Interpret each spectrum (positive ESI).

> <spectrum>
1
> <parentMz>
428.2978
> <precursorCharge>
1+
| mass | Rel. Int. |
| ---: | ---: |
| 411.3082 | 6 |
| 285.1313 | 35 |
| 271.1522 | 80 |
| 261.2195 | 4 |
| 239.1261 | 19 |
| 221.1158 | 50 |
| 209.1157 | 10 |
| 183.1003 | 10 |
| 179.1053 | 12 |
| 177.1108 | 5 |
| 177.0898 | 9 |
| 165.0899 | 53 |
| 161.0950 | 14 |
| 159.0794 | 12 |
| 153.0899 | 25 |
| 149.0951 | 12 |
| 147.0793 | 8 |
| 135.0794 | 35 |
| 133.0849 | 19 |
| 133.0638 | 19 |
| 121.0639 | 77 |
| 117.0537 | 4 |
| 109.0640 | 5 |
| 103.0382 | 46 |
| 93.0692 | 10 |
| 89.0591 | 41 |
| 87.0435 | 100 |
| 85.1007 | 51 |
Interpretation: Ion formula C23H42NO6+; adduct and structure open. Confidence 0.99. Elutes at 641 s.
Peak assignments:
- 285.1313 = C14H21O6+
- 271.1522 = C14H23O5+
- 261.2195 = C18H29O+
- 239.1261 = C13H19O4+
- 221.1158 = C13H17O3+
- 209.1157 = C12H17O3+
- 183.1003 = C10H15O3+
- 179.1053 = C11H15O2+
- 177.0898 = C11H13O2+
- 165.0899 = C10H13O2+
- 161.0950 = C11H13O+
- 159.0794 = C11H11O+
- 153.0899 = C9H13O2+
- 149.0951 = C10H13O+
- 147.0793 = C10H11O+
- 135.0794 = C9H11O+
- 133.0638 = C9H9O+
- 121.0639 = C8H9O+
- 117.0537 = C5H9O3+
- 109.0640 = C7H9O+
- 103.0382 = C4H7O3+
- 93.0692 = C7H9+
- 87.0435 = C4H7O2+
- 85.1007 = C6H13+

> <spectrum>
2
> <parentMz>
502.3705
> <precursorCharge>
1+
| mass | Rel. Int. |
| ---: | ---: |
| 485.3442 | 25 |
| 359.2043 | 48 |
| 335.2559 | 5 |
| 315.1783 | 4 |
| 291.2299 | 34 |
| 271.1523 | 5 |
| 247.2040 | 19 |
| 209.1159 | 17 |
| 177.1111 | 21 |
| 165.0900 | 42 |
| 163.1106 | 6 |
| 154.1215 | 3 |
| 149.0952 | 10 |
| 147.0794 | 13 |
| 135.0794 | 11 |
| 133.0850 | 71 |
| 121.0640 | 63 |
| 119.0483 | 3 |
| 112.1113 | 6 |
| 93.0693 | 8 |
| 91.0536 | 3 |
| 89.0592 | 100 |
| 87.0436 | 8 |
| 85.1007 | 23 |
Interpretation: Ion formula C27H52NO7+; adduct and structure open. Likely class: Benzene and substituted derivatives. Confidence 1.00. Elutes at 641 s.
Peak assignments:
- 485.3442 = C27H49O7+
- 359.2043 = C18H31O7+
- 271.1523 = C14H23O5+
- 247.2040 = C17H27O+
- 209.1159 = C12H17O3+
- 165.0900 = C10H13O2+
- 163.1106 = C11H15O+
- 149.0952 = C10H13O+
- 147.0794 = C10H11O+
- 135.0794 = C9H11O+
- 121.0640 = C8H9O+
- 93.0693 = C7H9+
- 87.0436 = C4H7O2+
- 85.1007 = C6H13+

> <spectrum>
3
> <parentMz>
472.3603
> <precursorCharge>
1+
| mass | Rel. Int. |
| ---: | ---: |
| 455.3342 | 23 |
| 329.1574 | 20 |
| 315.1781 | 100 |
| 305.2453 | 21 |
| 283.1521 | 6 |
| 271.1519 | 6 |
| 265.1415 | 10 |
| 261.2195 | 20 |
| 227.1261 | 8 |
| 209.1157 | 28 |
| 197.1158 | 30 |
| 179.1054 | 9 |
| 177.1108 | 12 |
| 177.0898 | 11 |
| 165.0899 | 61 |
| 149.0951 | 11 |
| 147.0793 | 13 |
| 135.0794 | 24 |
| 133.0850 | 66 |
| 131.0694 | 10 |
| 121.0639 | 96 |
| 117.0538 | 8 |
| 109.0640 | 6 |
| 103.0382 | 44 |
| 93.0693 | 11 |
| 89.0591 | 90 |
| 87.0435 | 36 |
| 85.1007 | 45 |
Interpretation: Ion formula C26H50NO6+; adduct and structure open. Likely class: Benzene and substituted derivatives. Confidence 1.00. Elutes at 642 s.
Peak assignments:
- 455.3342 = C26H47O6+
- 315.1781 = C16H27O6+
- 271.1519 = C14H23O5+
- 227.1261 = C12H19O4+
- 209.1157 = C12H17O3+
- 197.1158 = C11H17O3+
- 179.1054 = C11H15O2+
- 177.0898 = C11H13O2+
- 165.0899 = C10H13O2+
- 149.0951 = C10H13O+
- 147.0793 = C10H11O+
- 135.0794 = C9H11O+
- 131.0694 = C6H11O3+
- 121.0639 = C8H9O+
- 117.0538 = C5H9O3+
- 109.0640 = C7H9O+
- 103.0382 = C4H7O3+
- 93.0693 = C7H9+
- 87.0435 = C4H7O2+
- 85.1007 = C6H13+

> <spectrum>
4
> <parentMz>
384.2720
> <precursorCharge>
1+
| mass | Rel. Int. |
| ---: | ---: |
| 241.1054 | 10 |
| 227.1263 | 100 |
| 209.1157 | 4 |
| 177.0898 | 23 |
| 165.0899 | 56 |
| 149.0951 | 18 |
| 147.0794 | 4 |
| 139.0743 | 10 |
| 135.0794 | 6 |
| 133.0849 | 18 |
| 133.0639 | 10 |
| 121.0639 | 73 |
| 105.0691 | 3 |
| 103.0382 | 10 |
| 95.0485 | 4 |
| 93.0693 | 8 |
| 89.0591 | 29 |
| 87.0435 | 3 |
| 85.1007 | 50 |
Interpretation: Ion formula C21H38NO5+; adduct and structure open. Confidence 0.99. Elutes at 643 s.
Peak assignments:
- 241.1054 = C12H17O5+
- 227.1263 = C12H19O4+
- 209.1157 = C12H17O3+
- 177.0898 = C11H13O2+
- 165.0899 = C10H13O2+
- 149.0951 = C10H13O+
- 147.0794 = C10H11O+
- 139.0743 = C8H11O2+
- 135.0794 = C9H11O+
- 133.0639 = C9H9O+
- 121.0639 = C8H9O+
- 103.0382 = C4H7O3+
- 93.0693 = C7H9+
- 85.1007 = C6H13+

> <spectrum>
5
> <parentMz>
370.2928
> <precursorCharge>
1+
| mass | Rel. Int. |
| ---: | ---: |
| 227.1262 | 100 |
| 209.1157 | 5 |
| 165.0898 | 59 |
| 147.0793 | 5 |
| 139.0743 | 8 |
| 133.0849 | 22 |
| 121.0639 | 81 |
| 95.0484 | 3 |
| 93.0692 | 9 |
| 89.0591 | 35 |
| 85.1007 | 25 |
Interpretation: Ion C21H40NO4+, likely [M+NH4]+ of C21H36O4; structure open. Confidence 0.99. Elutes at 644 s.
Chance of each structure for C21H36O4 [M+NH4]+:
- CCCCCCC(C)(C)c1ccc(OCCOCCOCCO)cc1 0.29
- other 0.71
Peak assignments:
- 227.1262 = C12H19O4+
- 165.0898 = C10H13O2+
- 147.0793 = C10H11O+
- 139.0743 = C8H11O2+
- 121.0639 = C8H9O+
- 93.0692 = C7H9+
- 85.1007 = C6H13+

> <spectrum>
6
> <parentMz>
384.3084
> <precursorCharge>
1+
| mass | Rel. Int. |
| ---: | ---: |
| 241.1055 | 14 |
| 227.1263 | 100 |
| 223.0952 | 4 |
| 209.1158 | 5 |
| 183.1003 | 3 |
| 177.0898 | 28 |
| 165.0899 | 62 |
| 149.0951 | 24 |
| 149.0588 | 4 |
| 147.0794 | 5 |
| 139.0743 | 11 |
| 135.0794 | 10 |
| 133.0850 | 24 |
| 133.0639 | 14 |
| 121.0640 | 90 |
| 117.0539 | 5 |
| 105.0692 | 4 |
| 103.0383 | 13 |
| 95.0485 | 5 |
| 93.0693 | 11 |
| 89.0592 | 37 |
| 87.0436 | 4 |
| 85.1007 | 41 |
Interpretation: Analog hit: MG 18:3 | [M+NH4]+ | delta +14.0157 | +CH2. Formula C22H38O4, [M+NH4]+. The link is tentative. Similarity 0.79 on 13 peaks. Elutes at 649 s.
Peak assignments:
- 227.1263 = C12H19O4+
- 209.1158 = C12H17O3+
- 183.1003 = C10H15O3+
- 165.0899 = C10H13O2+
- 147.0794 = C10H11O+
- 139.0743 = C8H11O2+
- 135.0794 = C9H11O+
- 121.0640 = C8H9O+
- 95.0485 = C6H7O+
- 93.0693 = C7H9+
- 85.1007 = C6H13+

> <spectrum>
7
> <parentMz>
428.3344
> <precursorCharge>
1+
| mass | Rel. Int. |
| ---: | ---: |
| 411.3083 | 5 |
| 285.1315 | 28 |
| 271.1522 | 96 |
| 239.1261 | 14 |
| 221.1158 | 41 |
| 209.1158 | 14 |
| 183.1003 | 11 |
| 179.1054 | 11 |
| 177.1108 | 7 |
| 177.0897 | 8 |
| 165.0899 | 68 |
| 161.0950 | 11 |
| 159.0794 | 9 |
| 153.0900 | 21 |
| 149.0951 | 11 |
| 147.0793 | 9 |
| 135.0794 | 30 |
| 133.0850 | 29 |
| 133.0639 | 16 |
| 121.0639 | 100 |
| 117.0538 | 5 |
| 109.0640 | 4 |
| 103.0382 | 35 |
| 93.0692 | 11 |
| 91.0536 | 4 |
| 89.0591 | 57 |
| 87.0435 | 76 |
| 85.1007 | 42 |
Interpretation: Ion formula C24H46NO5+; adduct and structure open. Confidence 1.00. Elutes at 649 s.
Peak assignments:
- 411.3083 = C24H43O5+
- 271.1522 = C14H23O5+
- 221.1158 = C13H17O3+
- 209.1158 = C12H17O3+
- 183.1003 = C10H15O3+
- 179.1054 = C11H15O2+
- 177.0897 = C11H13O2+
- 165.0899 = C10H13O2+
- 161.0950 = C11H13O+
- 159.0794 = C11H11O+
- 153.0900 = C9H13O2+
- 149.0951 = C10H13O+
- 147.0793 = C10H11O+
- 135.0794 = C9H11O+
- 133.0639 = C9H9O+
- 121.0639 = C8H9O+
- 117.0538 = C5H9O3+
- 109.0640 = C7H9O+
- 103.0382 = C4H7O3+
- 93.0692 = C7H9+
- 91.0536 = C7H7+
- 87.0435 = C4H7O2+
- 85.1007 = C6H13+

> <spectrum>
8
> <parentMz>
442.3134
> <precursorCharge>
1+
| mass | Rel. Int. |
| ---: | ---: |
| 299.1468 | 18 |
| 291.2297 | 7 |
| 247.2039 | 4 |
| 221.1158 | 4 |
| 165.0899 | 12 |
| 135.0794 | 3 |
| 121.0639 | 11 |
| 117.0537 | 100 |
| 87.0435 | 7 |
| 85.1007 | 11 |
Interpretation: Ion formula C24H44NO6+; adduct and structure open. Confidence 1.00. Elutes at 653 s.
Peak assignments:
- 299.1468 = C15H23O6+
- 291.2297 = C19H31O2+
- 247.2039 = C17H27O+
- 165.0899 = C10H13O2+
- 121.0639 = C8H9O+
- 117.0537 = C5H9O3+
- 87.0435 = C4H7O2+
- 85.1007 = C6H13+

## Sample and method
Source given for the study: environmental samples
Instrument: Q Exactive
Study design: Non-targeted metabolomics of solid-phase extracted dissolved organic matter from seawater and sea spray aerosol produced in a marine aerosol reactor tank during induced phytoplankton blooms. Samples come from several bloom stages and blanks.
Preparation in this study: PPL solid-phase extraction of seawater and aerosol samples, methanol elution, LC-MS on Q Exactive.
Time: bloom 3
Extract: PPL solid-phase extraction, methanol elution
Title: IIN - MART2018 Sea Spray Aerosol
